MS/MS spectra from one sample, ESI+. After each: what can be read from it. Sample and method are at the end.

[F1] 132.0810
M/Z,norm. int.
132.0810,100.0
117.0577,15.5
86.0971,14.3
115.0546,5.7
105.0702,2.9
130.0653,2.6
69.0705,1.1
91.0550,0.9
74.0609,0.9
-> Composition C9H10N+; not identified further. Class: Indoles and derivatives. Observed at 276 s.
Peaks: m/z 132.0810 C9H10N+ precursor | m/z 117.0577 C8H7N+• | m/z 115.0546 C9H7+ (loss of NH3) | m/z 105.0702 C8H9+ (loss of HCN) | m/z 91.0550 C7H7+ (loss of C2H3N)

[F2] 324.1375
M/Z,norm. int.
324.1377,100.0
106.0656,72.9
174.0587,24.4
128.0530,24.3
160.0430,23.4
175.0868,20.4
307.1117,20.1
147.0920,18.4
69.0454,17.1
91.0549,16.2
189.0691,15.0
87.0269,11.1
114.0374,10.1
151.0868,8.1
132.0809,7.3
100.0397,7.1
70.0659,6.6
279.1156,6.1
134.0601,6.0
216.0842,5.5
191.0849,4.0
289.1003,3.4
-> Composition C15H22N3O3S+; not identified further. Class: Carboxylic acids and derivatives. Observed at 277 s.
Peaks: m/z 324.1377 C15H22N3O3S+ precursor | m/z 307.1117 C15H19N2O3S+ (loss of NH3) | m/z 216.0842 C13H14NS+ | m/z 191.0849 C7H15N2O2S+ | m/z 189.0691 C7H13N2O2S+ | m/z 175.0868 C10H11N2O+ | m/z 174.0587 C7H12NO2S+ | m/z 160.0430 C6H10NO2S+ | m/z 151.0868 C8H11N2O+ | m/z 147.0920 C9H11N2+ | m/z 134.0601 C8H8NO+ | m/z 132.0809 C9H10N+ | m/z 128.0530 C6H10NS+ | m/z 114.0374 C5H8NS+ | m/z 106.0656 C7H8N+ | m/z 100.0397 C4H6NO2+ | m/z 91.0549 C7H7+ | m/z 87.0269 C4H7S+ | m/z 70.0659 C4H8N+ | m/z 69.0454 C3H5N2+

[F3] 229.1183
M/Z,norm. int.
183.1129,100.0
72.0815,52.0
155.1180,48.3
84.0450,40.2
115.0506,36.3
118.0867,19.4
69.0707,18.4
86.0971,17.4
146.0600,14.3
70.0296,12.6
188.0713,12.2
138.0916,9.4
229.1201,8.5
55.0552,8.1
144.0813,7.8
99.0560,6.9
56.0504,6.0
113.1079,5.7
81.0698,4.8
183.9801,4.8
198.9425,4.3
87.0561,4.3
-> [M+H]+ of C10H16N2O4. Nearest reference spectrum Pyroglutamylvaline, CC(C)C(NC(=O)C1CCC(=O)N1)C(=O)O; the fit is partial, so an isomer is as likely. Class: Organic acids and derivatives / Carboxylic acids and derivatives. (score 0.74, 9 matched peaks). Observed at 280 s.
Peaks: m/z 229.1201 C10H17N2O4+ precursor | m/z 183.1129 C9H15N2O2+ (loss of CH2O2) | m/z 155.1180 C8H15N2O+ (loss of C2H2O3) | m/z 138.0916 C8H12NO+ (loss of C2H5NO3) | m/z 118.0867 C5H12NO2+ | m/z 86.0971 C5H12N+ | m/z 84.0450 C4H6NO+ | m/z 72.0815 C4H10N+ | m/z 69.0707 C5H9+ | m/z 56.0504 C3H6N+ | m/z 55.0552 C4H7+

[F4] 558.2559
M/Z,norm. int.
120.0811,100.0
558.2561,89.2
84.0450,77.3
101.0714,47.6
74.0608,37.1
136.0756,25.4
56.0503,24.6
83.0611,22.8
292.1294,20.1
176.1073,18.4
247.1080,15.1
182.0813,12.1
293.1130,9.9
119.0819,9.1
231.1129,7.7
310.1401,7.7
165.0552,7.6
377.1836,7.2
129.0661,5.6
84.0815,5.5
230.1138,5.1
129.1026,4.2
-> Ion C27H36N5O8+, likely [M+H]+ of C27H35N5O8; structure open. Observed at 280 s.
Chance of each structure for C27H35N5O8 [M+H]+: CC(O)C(NC(=O)C(N)Cc1ccccc1)C(=O)NC(CCC(N)=O)C(=O)NC(Cc1ccc(O)cc1)C(=O)O (in silico), p=0.12 | other, p=0.88
Peaks: m/z 558.2561 C27H36N5O8+ precursor | m/z 377.1836 C18H25N4O5+ | m/z 310.1401 C14H20N3O5+ | m/z 292.1294 C14H18N3O4+ | m/z 247.1080 C13H15N2O3+ | m/z 231.1129 C13H15N2O2+ | m/z 230.1138 C9H16N3O4+ | m/z 182.0813 C9H12NO3+ | m/z 176.1073 C11H14NO+ | m/z 165.0552 C9H9O3+ | m/z 136.0756 C8H10NO+ | m/z 129.1026 C6H13N2O+ | m/z 129.0661 C5H9N2O2+ | m/z 120.0811 C8H10N+ | m/z 119.0819 C4H11N2O2+ | m/z 101.0714 C4H9N2O+ | m/z 84.0815 C5H10N+ | m/z 84.0450 C4H6NO+ | m/z 83.0611 C4H7N2+ | m/z 74.0608 C3H8NO+ | m/z 56.0503 C3H6N+

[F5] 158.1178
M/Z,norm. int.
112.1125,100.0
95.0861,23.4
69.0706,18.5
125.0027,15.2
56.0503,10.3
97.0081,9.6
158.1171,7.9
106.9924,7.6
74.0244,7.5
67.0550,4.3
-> Composition C8H16NO2+; not identified further. Class: Carboxylic acids and derivatives. Observed at 280 s.
Chance of each structure for C8H15NO2 [M+H]+: 2-aminooct-5-enoic acid, CCC=CCCC(N)C(=O)O, p=0.28 | 5-propylpyrrolidine-2-carboxylic acid, CCCC1CCC(C(=O)O)N1, p=0.04 | other, p=0.68
Peaks: m/z 158.1171 C8H16NO2+ precursor | m/z 112.1125 C7H14N+ (loss of CH2O2) | m/z 95.0861 C7H11+ (loss of CH5NO2) | m/z 74.0244 C2H4NO2+ (loss of C6H12) | m/z 69.0706 C5H9+ (loss of C3H7NO2) | m/z 67.0550 C5H7+ (loss of C3H9NO2) | m/z 56.0503 C3H6N+

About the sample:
Organism: Mus musculus domesticus
Mass spectrometer: Q Exactive
Material: serum
Data set: R 01.05 Mice fed with prebiotics or antibiotics IIN
Accession: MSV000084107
